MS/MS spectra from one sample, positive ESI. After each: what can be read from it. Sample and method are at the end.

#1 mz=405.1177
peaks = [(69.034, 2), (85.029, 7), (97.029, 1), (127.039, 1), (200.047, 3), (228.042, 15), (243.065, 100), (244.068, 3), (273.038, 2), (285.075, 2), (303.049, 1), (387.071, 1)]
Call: C20H21O9+; most likely C20H20O9 as [M+H]+. No structure assigned. CE 27.5.
Assigned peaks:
85.029 C4H5O2+
228.042 C13H8O4+•
243.065 C14H11O4+

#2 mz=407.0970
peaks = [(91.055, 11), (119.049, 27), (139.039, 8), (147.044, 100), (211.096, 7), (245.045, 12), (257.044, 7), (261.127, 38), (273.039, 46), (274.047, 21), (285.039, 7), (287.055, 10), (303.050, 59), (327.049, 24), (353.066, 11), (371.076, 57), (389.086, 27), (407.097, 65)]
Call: C19H19O10+; most likely C19H18O10 as [M+H]+. No structure assigned. CE 27.5.
Assigned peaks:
91.055 C7H7+
119.049 C8H7O+
139.039 C7H7O3+
147.044 C9H7O2+
211.096 C11H15O4+
245.045 C13H9O5+
257.044 C14H9O5+
273.039 C14H9O6+
274.047 C14H10O6+•
285.039 C15H9O6+
287.055 C15H11O6+
303.050 C15H11O7+
327.049 C17H11O7+ loss of C2H8O3
353.066 C19H13O7+ loss of 3 H2O
371.076 C19H15O8+ loss of 2 H2O
389.086 C19H17O9+ loss of H2O
407.097 precursor

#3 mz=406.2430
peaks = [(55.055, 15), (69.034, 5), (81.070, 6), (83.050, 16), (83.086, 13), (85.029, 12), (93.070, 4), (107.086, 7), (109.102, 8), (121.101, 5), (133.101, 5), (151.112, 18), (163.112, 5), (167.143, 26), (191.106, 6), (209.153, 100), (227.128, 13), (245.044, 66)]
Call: C19H36NO8+; most likely C19H32O8 as [M+NH4]+. No structure assigned. CE 27.5.
Assigned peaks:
55.055 C4H7+
69.034 C4H5O+
81.070 C6H9+
83.050 C5H7O+
83.086 C6H11+
85.029 C4H5O2+
93.070 C7H9+
107.086 C8H11+
109.102 C8H13+
121.101 C9H13+
133.101 C10H13+
151.112 C10H15O+
163.112 C11H15O+
167.143 C11H19O+
191.106 C12H15O2+
209.153 C13H21O2+
227.128 C12H19O4+

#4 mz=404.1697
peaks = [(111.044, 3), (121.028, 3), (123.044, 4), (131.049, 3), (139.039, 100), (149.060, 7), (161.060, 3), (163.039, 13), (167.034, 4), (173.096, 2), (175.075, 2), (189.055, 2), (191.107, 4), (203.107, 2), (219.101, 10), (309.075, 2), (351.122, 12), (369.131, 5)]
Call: C21H26NO7+; most likely C21H22O7 as [M+NH4]+. No structure assigned. CE 27.5.
Assigned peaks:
139.039 C7H7O3+
149.060 C9H9O2+
163.039 C9H7O3+
167.034 C8H7O4+
219.101 C13H15O3+
351.122 C21H19O5+ loss of 2 H2O + NH3

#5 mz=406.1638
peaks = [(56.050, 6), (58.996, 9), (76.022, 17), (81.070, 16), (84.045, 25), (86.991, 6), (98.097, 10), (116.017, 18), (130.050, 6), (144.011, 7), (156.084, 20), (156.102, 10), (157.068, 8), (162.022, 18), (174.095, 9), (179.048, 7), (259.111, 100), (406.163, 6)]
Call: C16H28N3O7S+; most likely C16H27N3O7S as [M+H]+. No structure assigned. CE 27.5.
Assigned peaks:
56.050 C3H6N+
58.996 C2H3S+
76.022 C2H6NS+
81.070 C6H9+
84.045 C4H6NO+
86.991 C3H3OS+
98.097 C6H12N+
116.017 C4H6NOS+
130.050 C5H8NO3+
144.011 C5H6NO2S+
156.084 C8H14NS+
156.102 C8H14NO2+
157.068 C8H13OS+
162.022 C5H8NO3S+
174.095 C8H16NOS+
179.048 C5H11N2O3S+
259.111 C11H19N2O3S+
406.163 precursor
Structure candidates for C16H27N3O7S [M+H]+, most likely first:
0.30 CCCC(CC=O)SCC(NC(=O)CCC(N)C(=O)O)C(=O)NCC(=O)O
0.70 not listed

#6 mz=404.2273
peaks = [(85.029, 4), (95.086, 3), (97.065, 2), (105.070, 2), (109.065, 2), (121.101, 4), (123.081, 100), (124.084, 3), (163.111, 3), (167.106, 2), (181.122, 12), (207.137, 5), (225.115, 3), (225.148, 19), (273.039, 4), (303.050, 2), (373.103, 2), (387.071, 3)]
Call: C19H34NO8+; most likely C19H30O8 as [M+NH4]+. No structure assigned. CE 27.5.
Assigned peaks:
121.101 C9H13+
123.081 C8H11O+
181.122 C11H17O2+
207.137 C13H19O2+
225.148 C13H21O3+
Structure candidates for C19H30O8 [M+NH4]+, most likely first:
0.07 CC1=CC(=O)CC(C)(C)C1C1OC1C(C)OC1OC(CO)C(O)C(O)C1O (in silico)
0.06 CC(=O)CCC1=C(C)C(=O)C(OC2OC(CO)C(O)C(O)C2O)CC1(C)C
0.87 not listed

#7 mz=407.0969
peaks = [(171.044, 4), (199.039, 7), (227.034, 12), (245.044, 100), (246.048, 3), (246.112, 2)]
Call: C19H19O10+; most likely C19H18O10 as [M+H]+. No structure assigned. Likely class: Benzopyrans. CE 27.5.
Assigned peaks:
171.044 C11H7O2+
199.039 C12H7O3+
227.034 C13H7O4+
245.044 C13H9O5+

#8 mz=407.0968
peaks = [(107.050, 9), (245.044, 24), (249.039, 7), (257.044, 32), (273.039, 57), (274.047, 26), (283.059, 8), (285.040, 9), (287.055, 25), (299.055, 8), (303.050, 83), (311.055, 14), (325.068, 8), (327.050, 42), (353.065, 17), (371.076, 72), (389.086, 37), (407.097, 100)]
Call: Level 3: related to the [M+H]+ ion of Isomangiferin, O=c1c2cc(O)c(O)cc2oc2c(C3OC(CO)C(O)C(O)C3O)c(O)cc(O)c12, with -O (-15.9949 Da). 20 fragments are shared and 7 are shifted. Likely C19H18O10, observed as [M+H]+. The scaffold is a hypothesis. CE 27.5.
Assigned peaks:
245.044 C13H9O5+
249.039 C12H9O6+
257.044 C14H9O5+
273.039 C14H9O6+
274.047 C14H10O6+•
285.040 C15H9O6+
287.055 C15H11O6+
299.055 C16H11O6+
303.050 C15H11O7+
311.055 C17H11O6+ loss of C2H8O4
327.050 C17H11O7+ loss of C2H8O3
353.065 C19H13O7+ loss of 3 H2O
371.076 C19H15O8+ loss of 2 H2O
389.086 C19H17O9+ loss of H2O
407.097 precursor

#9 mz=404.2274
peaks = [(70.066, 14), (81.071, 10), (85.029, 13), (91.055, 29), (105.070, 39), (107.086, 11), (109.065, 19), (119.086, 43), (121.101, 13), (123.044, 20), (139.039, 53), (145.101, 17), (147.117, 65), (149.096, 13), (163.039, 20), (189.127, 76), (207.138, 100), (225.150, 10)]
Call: C19H34NO8+; most likely C19H30O8 as [M+NH4]+. No structure assigned. CE 27.5.
Assigned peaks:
81.071 C6H9+
85.029 C4H5O2+
91.055 C7H7+
105.070 C8H9+
107.086 C8H11+
109.065 C7H9O+
119.086 C9H11+
121.101 C9H13+
123.044 C7H7O2+
139.039 C7H7O3+
145.101 C11H13+
147.117 C11H15+
149.096 C10H13O+
163.039 C9H7O3+
189.127 C13H17O+
207.138 C13H19O2+
225.150 C13H21O3+

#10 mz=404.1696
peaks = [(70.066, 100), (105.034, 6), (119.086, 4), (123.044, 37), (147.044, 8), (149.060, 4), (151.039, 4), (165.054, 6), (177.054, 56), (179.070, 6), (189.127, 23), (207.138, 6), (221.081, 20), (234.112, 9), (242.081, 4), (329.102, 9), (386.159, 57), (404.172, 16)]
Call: C21H26NO7+; most likely C21H25NO7 as [M+H]+. No structure assigned. CE 27.5.
Assigned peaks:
70.066 C4H8N+
105.034 C7H5O+
119.086 C9H11+
123.044 C7H7O2+
147.044 C9H7O2+
149.060 C9H9O2+
165.054 C9H9O3+
177.054 C10H9O3+
179.070 C10H11O3+
189.127 C13H17O+
207.138 C13H19O2+
221.081 C12H13O4+
234.112 C13H16NO3+
242.081 C14H12NO3+
329.102 C18H17O6+ loss of C3H9NO
386.159 C21H24NO6+ loss of H2O
404.172 precursor

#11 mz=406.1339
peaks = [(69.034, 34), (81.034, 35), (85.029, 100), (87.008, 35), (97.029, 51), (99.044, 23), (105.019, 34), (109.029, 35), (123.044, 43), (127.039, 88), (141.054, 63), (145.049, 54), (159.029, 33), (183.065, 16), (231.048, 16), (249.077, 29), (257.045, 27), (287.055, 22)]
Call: Ion formula C16H24NO11+; adduct and structure open. CE 27.5.
Assigned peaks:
69.034 C4H5O+
81.034 C5H5O+
85.029 C4H5O2+
87.008 C3H3O3+
97.029 C5H5O2+
99.044 C5H7O2+
105.019 C3H5O4+
109.029 C6H5O2+
123.044 C7H7O2+
127.039 C6H7O3+
141.054 C7H9O3+
145.049 C6H9O4+
159.029 C6H7O5+
183.065 C9H11O4+
249.077 C13H13O5+
257.045 C14H9O5+
287.055 C15H11O6+

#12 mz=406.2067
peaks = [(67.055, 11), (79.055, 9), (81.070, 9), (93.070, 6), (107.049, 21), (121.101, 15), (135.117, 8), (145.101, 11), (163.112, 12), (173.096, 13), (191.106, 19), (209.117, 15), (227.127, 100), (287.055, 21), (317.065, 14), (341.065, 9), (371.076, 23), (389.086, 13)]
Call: C18H32NO9+; most likely C18H28O9 as [M+NH4]+. No structure assigned. CE 27.5.
Assigned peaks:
67.055 C5H7+
79.055 C6H7+
81.070 C6H9+
93.070 C7H9+
107.049 C7H7O+
121.101 C9H13+
135.117 C10H15+
145.101 C11H13+
163.112 C11H15O+
173.096 C12H13O+
191.106 C12H15O2+
209.117 C12H17O3+
227.127 C12H19O4+
Structure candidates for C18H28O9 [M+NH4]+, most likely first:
0.17 O=C(O)CC1CCC(=O)C1CCC=CCOC1OC(CO)C(O)C(O)C1O
0.09 O=C(O)CC1CCC(=O)C1CC=CCCOC1C(CO)OC(O)C(O)C1O
0.07 O=C(O)CC1CCC(=O)C1CC=CCCOCC1OC(O)C(O)C(O)C1O
0.67 not listed

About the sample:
Study organism: Hypericum longistylum
Instrument: Q Exactive
Dataset: Reference metabolome of Hypericum longistylum, several tissues, redundant spectra removed
